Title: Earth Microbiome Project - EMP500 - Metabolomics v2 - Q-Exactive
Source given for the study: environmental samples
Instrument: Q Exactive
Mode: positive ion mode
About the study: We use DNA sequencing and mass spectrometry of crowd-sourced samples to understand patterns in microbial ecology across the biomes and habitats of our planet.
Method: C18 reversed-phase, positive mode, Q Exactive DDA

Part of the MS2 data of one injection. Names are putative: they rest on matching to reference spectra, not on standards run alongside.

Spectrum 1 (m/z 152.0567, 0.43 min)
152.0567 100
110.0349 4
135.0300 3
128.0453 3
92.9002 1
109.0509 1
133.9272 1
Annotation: Composition C5H6N5O+; not identified further.
Peaks:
- 152.0567 C5H6N5O+ (precursor)
- 135.0300 C5H3N4O+ (loss of NH3)
- 110.0349 C4H4N3O+ (loss of CH2N2)
- 109.0509 C4H5N4+ (loss of HNCO)

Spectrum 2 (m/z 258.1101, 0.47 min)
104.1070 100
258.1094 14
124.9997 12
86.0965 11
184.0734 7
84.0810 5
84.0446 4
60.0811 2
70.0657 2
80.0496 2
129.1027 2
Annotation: Level 2: Glycero-3-phosphocholine | C8H20NO6P | [M+H]+ | C[N+](C)(C)CCOP(=O)([O-])OCC(O)CO.
Peaks:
- 258.1094 C8H21NO6P+ (precursor)
- 184.0734 C5H15NO4P+ (loss of C3H6O2)
- 124.9997 C2H6O4P+
- 104.1070 C5H14NO+
- 86.0965 C5H12N+
- 60.0811 C3H10N+

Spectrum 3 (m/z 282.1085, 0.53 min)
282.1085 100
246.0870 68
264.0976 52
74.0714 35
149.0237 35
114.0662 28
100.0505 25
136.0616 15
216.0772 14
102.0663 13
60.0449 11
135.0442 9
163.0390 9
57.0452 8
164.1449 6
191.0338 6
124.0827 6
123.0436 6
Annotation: Likely formula C12H15N3O5 ([M+H]+, ion C12H16N3O5+).
Peaks:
- 282.1085 C12H16N3O5+ (precursor)
- 264.0976 C12H14N3O4+ (loss of H2O)
- 246.0870 C12H12N3O3+ (loss of 2 H2O)
- 216.0772 C11H10N3O2+ (loss of CH6O3)
- 191.0338 C10H7O4+ (loss of C2H9N3O)
- 163.0390 C9H7O3+
- 149.0237 C8H5O3+
- 135.0442 C8H7O2+
- 123.0436 C7H7O2+
- 114.0662 C4H8N3O+
- 102.0663 C3H8N3O+
- 100.0505 C3H6N3O+
- 60.0449 C2H6NO+
- 57.0452 C2H5N2+

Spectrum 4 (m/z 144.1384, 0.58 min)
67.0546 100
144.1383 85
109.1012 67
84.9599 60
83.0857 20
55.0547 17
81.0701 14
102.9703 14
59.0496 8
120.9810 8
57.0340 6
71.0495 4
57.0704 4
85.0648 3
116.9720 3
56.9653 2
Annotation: Composition C8H18NO+; not identified further.
Peaks:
- 144.1383 C8H18NO+ (precursor)
- 109.1012 C8H13+ (loss of H2O + NH3)
- 83.0857 C6H11+ (loss of C2H7NO)
- 81.0701 C6H9+ (loss of C2H9NO)
- 71.0495 C4H7O+ (loss of C4H11N)
- 67.0546 C5H7+ (loss of C3H11NO)
- 59.0496 C3H7O+ (loss of C5H11N)
- 57.0340 C3H5O+ (loss of C5H13N)
- 55.0547 C4H7+ (loss of C4H11NO)

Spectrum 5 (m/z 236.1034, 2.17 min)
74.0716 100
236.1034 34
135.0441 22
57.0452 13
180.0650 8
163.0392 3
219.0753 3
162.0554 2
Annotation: C11H14N3O3+ fits the precursor and fragments; [M+H]+ of C11H13N3O3. Structure not assigned.
Peaks:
- 236.1034 C11H14N3O3+ (precursor)
- 180.0650 C9H10NO3+ (loss of C2H4N2)
- 135.0441 C8H7O2+
- 57.0452 C2H5N2+

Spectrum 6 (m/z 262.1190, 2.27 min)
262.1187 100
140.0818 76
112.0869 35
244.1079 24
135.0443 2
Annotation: Composition C13H16N3O3+; not identified further.
Peaks:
- 262.1187 C13H16N3O3+ (precursor)
- 244.1079 C13H14N3O2+ (loss of H2O)
- 140.0818 C6H10N3O+
- 112.0869 C5H10N3+

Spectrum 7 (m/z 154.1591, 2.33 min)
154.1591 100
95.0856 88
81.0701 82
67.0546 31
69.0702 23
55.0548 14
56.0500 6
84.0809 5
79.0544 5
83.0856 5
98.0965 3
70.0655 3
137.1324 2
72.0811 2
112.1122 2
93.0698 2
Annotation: Composition C10H20N+; not identified further.
Peaks:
- 154.1591 C10H20N+ (precursor)
- 95.0856 C7H11+ (loss of C3H9N)
- 84.0809 C5H10N+ (loss of C5H10)
- 83.0856 C6H11+ (loss of C4H9N)
- 81.0701 C6H9+ (loss of C4H11N)
- 79.0544 C6H7+ (loss of C4H13N)
- 69.0702 C5H9+ (loss of C5H11N)
- 67.0546 C5H7+ (loss of C5H13N)
- 56.0500 C3H6N+ (loss of C7H14)
- 55.0548 C4H7+ (loss of C6H13N)

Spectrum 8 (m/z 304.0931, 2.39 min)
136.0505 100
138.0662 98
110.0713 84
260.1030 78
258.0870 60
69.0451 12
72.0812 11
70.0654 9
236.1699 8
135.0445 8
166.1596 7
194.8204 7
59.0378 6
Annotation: Likely formula C14H13N3O5 ([M+H]+, ion C14H14N3O5+). Class: Carboxylic acids and derivatives.
Peaks:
- 260.1030 C13H14N3O3+ (loss of CO2)
- 258.0870 C13H12N3O3+ (loss of CH2O2)
- 138.0662 C6H8N3O+
- 136.0505 C6H6N3O+
- 135.0445 C8H7O2+
- 110.0713 C5H8N3+
- 70.0654 C4H8N+
- 69.0451 C3H5N2+

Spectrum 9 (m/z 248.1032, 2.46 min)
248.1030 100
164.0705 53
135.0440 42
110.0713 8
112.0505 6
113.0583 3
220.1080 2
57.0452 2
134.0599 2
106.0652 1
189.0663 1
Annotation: Likely formula C12H13N3O3 ([M+H]+, ion C12H14N3O3+).
Peaks:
- 248.1030 C12H14N3O3+ (precursor)
- 220.1080 C11H14N3O2+ (loss of CO)
- 164.0705 C9H10NO2+ (loss of C3H4N2O)
- 135.0440 C8H7O2+
- 112.0505 C4H6N3O+
- 110.0713 C5H8N3+
Ranked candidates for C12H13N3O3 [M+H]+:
- CN=C1NC(=O)C(Cc2ccc3c(c2)OCO3)N1 (in silico) (0.16)
- CN1C(=N)NC(=O)C1Cc1ccc2c(c1)OCO2 (in silico) (0.05)
- CN=C1NC(=O)C(C)(c2ccc3c(c2)OCO3)N1 (0.04)
- other (0.75)

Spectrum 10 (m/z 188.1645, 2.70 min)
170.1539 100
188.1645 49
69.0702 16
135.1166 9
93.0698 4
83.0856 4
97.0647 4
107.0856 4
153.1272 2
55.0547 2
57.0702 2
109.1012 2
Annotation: Composition C10H22NO2+; not identified further.
Peaks:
- 188.1645 C10H22NO2+ (precursor)
- 170.1539 C10H20NO+ (loss of H2O)
- 135.1166 C10H15+ (loss of 2 H2O + NH3)
- 93.0698 C7H9+ (loss of C3H13NO2)
- 83.0856 C6H11+
- 69.0702 C5H9+

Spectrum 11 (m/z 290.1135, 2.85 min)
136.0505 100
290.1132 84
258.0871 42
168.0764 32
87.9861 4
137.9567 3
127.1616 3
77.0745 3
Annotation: Likely formula C14H15N3O4 ([M+H]+, ion C14H16N3O4+).
Peaks:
- 290.1132 C14H16N3O4+ (precursor)
- 258.0871 C13H12N3O3+ (loss of CH4O)
- 168.0764 C7H10N3O2+
- 136.0505 C6H6N3O+

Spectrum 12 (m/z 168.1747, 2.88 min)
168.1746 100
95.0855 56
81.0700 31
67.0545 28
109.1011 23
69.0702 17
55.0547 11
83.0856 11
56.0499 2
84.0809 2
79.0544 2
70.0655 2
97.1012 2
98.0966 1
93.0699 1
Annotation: Composition C11H22N+; not identified further.
Peaks:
- 168.1746 C11H22N+ (precursor)
- 109.1011 C8H13+ (loss of C3H9N)
- 95.0855 C7H11+ (loss of C4H11N)
- 84.0809 C5H10N+ (loss of C6H12)
- 83.0856 C6H11+ (loss of C5H11N)
- 81.0700 C6H9+ (loss of C5H13N)
- 79.0544 C6H7+ (loss of C5H15N)
- 69.0702 C5H9+ (loss of C6H13N)
- 67.0545 C5H7+
- 56.0499 C3H6N+
- 55.0547 C4H7+

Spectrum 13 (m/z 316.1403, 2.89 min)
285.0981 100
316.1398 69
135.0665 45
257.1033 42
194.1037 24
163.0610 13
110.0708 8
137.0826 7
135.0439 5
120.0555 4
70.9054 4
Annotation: Composition C15H18N5O3+; not identified further.
Peaks:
- 316.1398 C15H18N5O3+ (precursor)
- 285.0981 C14H13N4O3+ (loss of CH5N)
- 257.1033 C13H13N4O2+ (loss of C2H5NO)
- 194.1037 C8H12N5O+
- 163.0610 C7H7N4O+
- 137.0826 C6H9N4+
- 135.0665 C6H7N4+
- 135.0439 C8H7O2+
- 120.0555 C6H6N3+
- 110.0708 C5H8N3+

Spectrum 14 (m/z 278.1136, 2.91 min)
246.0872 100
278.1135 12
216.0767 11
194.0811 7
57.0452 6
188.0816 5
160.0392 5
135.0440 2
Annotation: Likely formula C13H15N3O4 ([M+H]+, ion C13H16N3O4+).
Peaks:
- 278.1135 C13H16N3O4+ (precursor)
- 246.0872 C12H12N3O3+ (loss of CH4O)
- 216.0767 C11H10N3O2+ (loss of C2H6O2)
- 194.0811 C10H12NO3+ (loss of C3H4N2O)
- 188.0816 C10H10N3O+ (loss of C3H6O3)
- 160.0392 C9H6NO2+
- 57.0452 C2H5N2+

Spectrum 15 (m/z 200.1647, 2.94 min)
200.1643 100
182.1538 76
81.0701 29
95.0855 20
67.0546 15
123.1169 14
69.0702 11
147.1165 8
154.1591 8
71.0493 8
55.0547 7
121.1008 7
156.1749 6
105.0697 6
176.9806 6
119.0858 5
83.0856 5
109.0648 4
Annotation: Likely formula C11H21NO2 ([M+H]+, ion C11H22NO2+).
Peaks:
- 200.1643 C11H22NO2+ (precursor)
- 182.1538 C11H20NO+ (loss of H2O)
- 156.1749 C10H22N+ (loss of CO2)
- 154.1591 C10H20N+ (loss of CH2O2)
- 147.1165 C11H15+ (loss of 2 H2O + NH3)
- 123.1169 C9H15+ (loss of C2H7NO2)
- 119.0858 C9H11+ (loss of C2H11NO2)
- 109.0648 C7H9O+ (loss of C4H13NO)
- 105.0697 C8H9+ (loss of C3H13NO2)
- 95.0855 C7H11+
- 83.0856 C6H11+
- 81.0701 C6H9+
- 71.0493 C4H7O+
- 69.0702 C5H9+
- 67.0546 C5H7+
- 55.0547 C4H7+
Ranked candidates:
- 11-iminoundecanoic acid, N=CCCCCCCCCCC(=O)O as [M+H]+ (0.25)
- 11-amino-10-hydroxyundecanoic acid, NCC(O)CCCCCCCCC(=O)O as [M+H-H2O]+ (0.08)
- other (0.67)

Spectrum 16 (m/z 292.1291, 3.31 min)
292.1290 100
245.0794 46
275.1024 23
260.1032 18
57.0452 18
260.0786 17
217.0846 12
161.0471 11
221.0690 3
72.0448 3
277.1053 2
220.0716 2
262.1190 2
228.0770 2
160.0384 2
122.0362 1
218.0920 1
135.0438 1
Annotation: Likely formula C14H17N3O4 ([M+H]+, ion C14H18N3O4+).
Peaks:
- 292.1290 C14H18N3O4+ (precursor)
- 275.1024 C14H15N2O4+ (loss of NH3)
- 260.1032 C13H14N3O3+ (loss of CH4O)
- 260.0786 C13H12N2O4+•
- 245.0794 C12H11N3O3+•
- 220.0716 C10H10N3O3+ (loss of C4H8O)
- 217.0846 C11H11N3O2+•
- 161.0471 C9H7NO2+•
- 72.0448 C3H6NO+
- 57.0452 C2H5N2+

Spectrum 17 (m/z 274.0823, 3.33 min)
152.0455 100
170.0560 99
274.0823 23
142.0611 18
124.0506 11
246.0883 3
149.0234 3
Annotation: Likely formula C13H11N3O4 ([M+H]+, ion C13H12N3O4+). Class: Benzodioxoles.
Peaks:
- 274.0823 C13H12N3O4+ (precursor)
- 170.0560 C6H8N3O3+
- 152.0455 C6H6N3O2+
- 142.0611 C5H8N3O2+
- 124.0506 C5H6N3O+

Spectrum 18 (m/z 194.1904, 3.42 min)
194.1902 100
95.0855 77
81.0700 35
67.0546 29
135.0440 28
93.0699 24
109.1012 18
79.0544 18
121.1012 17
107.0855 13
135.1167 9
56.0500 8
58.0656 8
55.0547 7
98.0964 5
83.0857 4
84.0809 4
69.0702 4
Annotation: Composition C13H24N+; not identified further.
Peaks:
- 194.1902 C13H24N+ (precursor)
- 135.1167 C10H15+ (loss of C3H9N)
- 109.1012 C8H13+ (loss of C5H11N)
- 107.0855 C8H11+ (loss of C5H13N)
- 98.0964 C6H12N+ (loss of C7H12)
- 95.0855 C7H11+ (loss of C6H13N)
- 93.0699 C7H9+
- 84.0809 C5H10N+
- 83.0857 C6H11+
- 81.0700 C6H9+
- 79.0544 C6H7+
- 69.0702 C5H9+
- 67.0546 C5H7+
- 58.0656 C3H8N+
- 56.0500 C3H6N+
- 55.0547 C4H7+

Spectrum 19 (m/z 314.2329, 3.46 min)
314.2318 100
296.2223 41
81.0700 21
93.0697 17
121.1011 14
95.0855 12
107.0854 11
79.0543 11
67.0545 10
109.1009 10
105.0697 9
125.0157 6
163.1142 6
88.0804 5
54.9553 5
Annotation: Composition C17H32NO4+; not identified further.
Peaks:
- 314.2318 C17H32NO4+ (precursor)
- 296.2223 C17H30NO3+ (loss of H2O)
- 109.1009 C8H13+
- 107.0854 C8H11+
- 105.0697 C8H9+
- 95.0855 C7H11+
- 93.0697 C7H9+
- 81.0700 C6H9+
- 79.0543 C6H7+
- 67.0545 C5H7+

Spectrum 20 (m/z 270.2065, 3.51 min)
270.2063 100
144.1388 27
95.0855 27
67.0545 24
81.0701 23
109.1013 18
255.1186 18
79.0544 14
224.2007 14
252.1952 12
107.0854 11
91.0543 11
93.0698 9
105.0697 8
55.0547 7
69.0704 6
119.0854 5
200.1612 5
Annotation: Composition C15H28NO3+; not identified further.
Peaks:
- 270.2063 C15H28NO3+ (precursor)
- 252.1952 C15H26NO2+ (loss of H2O)
- 224.2007 C14H26NO+ (loss of CH2O2)
- 144.1388 C8H18NO+
- 119.0854 C9H11+
- 109.1013 C8H13+
- 107.0854 C8H11+
- 105.0697 C8H9+
- 95.0855 C7H11+
- 93.0698 C7H9+
- 91.0543 C7H7+
- 81.0701 C6H9+
- 79.0544 C6H7+
- 69.0704 C5H9+
- 67.0545 C5H7+
- 55.0547 C4H7+

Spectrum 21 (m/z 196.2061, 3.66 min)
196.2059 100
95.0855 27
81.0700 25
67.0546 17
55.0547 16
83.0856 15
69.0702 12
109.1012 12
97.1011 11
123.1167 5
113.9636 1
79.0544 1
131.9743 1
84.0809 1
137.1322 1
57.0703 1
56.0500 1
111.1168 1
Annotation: Composition C13H26N+; not identified further.
Peaks:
- 196.2059 C13H26N+ (precursor)
- 123.1167 C9H15+ (loss of C4H11N)
- 109.1012 C8H13+ (loss of C5H13N)
- 97.1011 C7H13+ (loss of C6H13N)
- 95.0855 C7H11+
- 83.0856 C6H11+
- 81.0700 C6H9+
- 79.0544 C6H7+
- 69.0702 C5H9+
- 67.0546 C5H7+
- 55.0547 C4H7+

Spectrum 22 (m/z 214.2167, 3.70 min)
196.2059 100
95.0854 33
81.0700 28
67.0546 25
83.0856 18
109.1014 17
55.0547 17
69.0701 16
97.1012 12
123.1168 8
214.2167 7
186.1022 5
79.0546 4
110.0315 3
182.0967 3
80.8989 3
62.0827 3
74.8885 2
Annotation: Likely formula C13H27NO ([M+H]+, ion C13H28NO+).
Peaks:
- 214.2167 C13H28NO+ (precursor)
- 196.2059 C13H26N+ (loss of H2O)
- 109.1014 C8H13+
- 97.1012 C7H13+
- 95.0854 C7H11+
- 83.0856 C6H11+
- 81.0700 C6H9+
- 69.0701 C5H9+
- 67.0546 C5H7+
- 55.0547 C4H7+

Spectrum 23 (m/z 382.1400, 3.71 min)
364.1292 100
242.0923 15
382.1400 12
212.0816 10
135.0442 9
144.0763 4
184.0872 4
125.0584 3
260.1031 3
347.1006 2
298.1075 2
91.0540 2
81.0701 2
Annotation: Likely formula C20H19N3O5 ([M+H]+, ion C20H20N3O5+).
Peaks:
- 382.1400 C20H20N3O5+ (precursor)
- 364.1292 C20H18N3O4+ (loss of H2O)
- 242.0923 C13H12N3O2+
- 212.0816 C12H10N3O+
- 135.0442 C8H7O2+

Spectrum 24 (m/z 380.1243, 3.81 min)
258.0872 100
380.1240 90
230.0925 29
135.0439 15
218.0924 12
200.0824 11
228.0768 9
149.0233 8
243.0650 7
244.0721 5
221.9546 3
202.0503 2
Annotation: Likely formula C20H17N3O5 ([M+H]+, ion C20H18N3O5+).
Peaks:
- 380.1240 C20H18N3O5+ (precursor)
- 258.0872 C13H12N3O3+
- 244.0721 C12H10N3O3+
- 243.0650 C14H11O4+
- 230.0925 C12H12N3O2+
- 228.0768 C12H10N3O2+
- 218.0924 C11H12N3O2+
- 200.0824 C11H10N3O+
- 149.0233 C8H5O3+
- 135.0439 C8H7O2+

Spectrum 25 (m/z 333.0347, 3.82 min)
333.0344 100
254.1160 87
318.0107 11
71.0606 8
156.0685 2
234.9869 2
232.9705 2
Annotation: Likely formula C14H13BrN4O ([M+H]+, ion C14H14BrN4O+).
Peaks:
- 333.0344 C14H14BrN4O+ (precursor)
- 318.0107 C13H11BrN4O+•
- 254.1160 C14H14N4O+•
- 71.0606 C3H7N2+
Ranked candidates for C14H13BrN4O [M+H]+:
- [H]N=C1N(C)C(=O)C(=Cc2c[nH]c3cc(Br)ccc23)N1C (0.30)
- CNC1=NC(=Cc2c[nH]c3cc(Br)ccc23)C(=O)N1C (0.17)
- CNc1nc(O)c(C=C2C=Nc3c(Br)cccc32)n1C (0.03)
- other (0.50)

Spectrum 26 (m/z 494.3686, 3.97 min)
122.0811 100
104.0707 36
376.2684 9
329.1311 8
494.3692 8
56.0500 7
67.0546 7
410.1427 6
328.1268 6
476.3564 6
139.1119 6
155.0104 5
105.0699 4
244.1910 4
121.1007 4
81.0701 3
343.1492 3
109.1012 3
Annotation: Level 4: C25H51NO8 | [M+H]+.
Peaks:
- 494.3692 C25H52NO8+ (precursor)
- 376.2684 C19H38NO6+
- 244.1910 C13H26NO3+
- 139.1119 C9H15O+
- 122.0811 C4H12NO3+
- 105.0699 C8H9+
- 104.0707 C4H10NO2+
- 67.0546 C5H7+
- 56.0500 C3H6N+

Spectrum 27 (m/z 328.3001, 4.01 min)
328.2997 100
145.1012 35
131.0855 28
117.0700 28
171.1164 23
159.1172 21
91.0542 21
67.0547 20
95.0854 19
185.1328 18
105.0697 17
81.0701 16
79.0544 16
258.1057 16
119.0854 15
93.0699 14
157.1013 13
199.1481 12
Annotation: Ion formula probably C23H38N+.
Peaks:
- 328.2997 C23H38N+ (precursor)
- 199.1481 C15H19+
- 185.1328 C14H17+
- 171.1164 C13H15+
- 159.1172 C12H15+
- 157.1013 C12H13+
- 145.1012 C11H13+
- 131.0855 C10H11+
- 119.0854 C9H11+
- 117.0700 C9H9+
- 105.0697 C8H9+
- 95.0854 C7H11+
- 93.0699 C7H9+
- 91.0542 C7H7+
- 81.0701 C6H9+
- 79.0544 C6H7+
- 67.0547 C5H7+

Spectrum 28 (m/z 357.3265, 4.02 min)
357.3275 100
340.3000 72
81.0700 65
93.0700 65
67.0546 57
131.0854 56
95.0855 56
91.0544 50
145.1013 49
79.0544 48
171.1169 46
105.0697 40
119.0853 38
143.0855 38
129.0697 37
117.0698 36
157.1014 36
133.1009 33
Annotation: Likely formula C24H40N2 ([M+H]+, ion C24H41N2+).
Peaks:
- 357.3275 C24H41N2+ (precursor)
- 340.3000 C24H38N+ (loss of NH3)
- 171.1169 C13H15+
- 157.1014 C12H13+
- 145.1013 C11H13+
- 143.0855 C11H11+
- 133.1009 C10H13+
- 131.0854 C10H11+
- 129.0697 C10H9+
- 119.0853 C9H11+
- 117.0698 C9H9+
- 105.0697 C8H9+
- 95.0855 C7H11+
- 93.0700 C7H9+
- 91.0544 C7H7+
- 81.0700 C6H9+
- 79.0544 C6H7+
- 67.0546 C5H7+

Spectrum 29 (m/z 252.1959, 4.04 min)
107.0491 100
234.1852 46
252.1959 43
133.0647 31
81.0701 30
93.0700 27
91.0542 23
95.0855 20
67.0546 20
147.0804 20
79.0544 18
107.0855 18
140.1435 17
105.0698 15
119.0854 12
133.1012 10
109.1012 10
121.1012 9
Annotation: Composition C15H26NO2+; not identified further.
Peaks:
- 252.1959 C15H26NO2+ (precursor)
- 234.1852 C15H24NO+ (loss of H2O)
- 140.1435 C9H18N+
- 133.1012 C10H13+
- 133.0647 C9H9O+
- 119.0854 C9H11+
- 109.1012 C8H13+
- 107.0855 C8H11+
- 107.0491 C7H7O+
- 105.0698 C8H9+
- 95.0855 C7H11+
- 93.0700 C7H9+
- 91.0542 C7H7+
- 81.0701 C6H9+
- 79.0544 C6H7+
- 67.0546 C5H7+
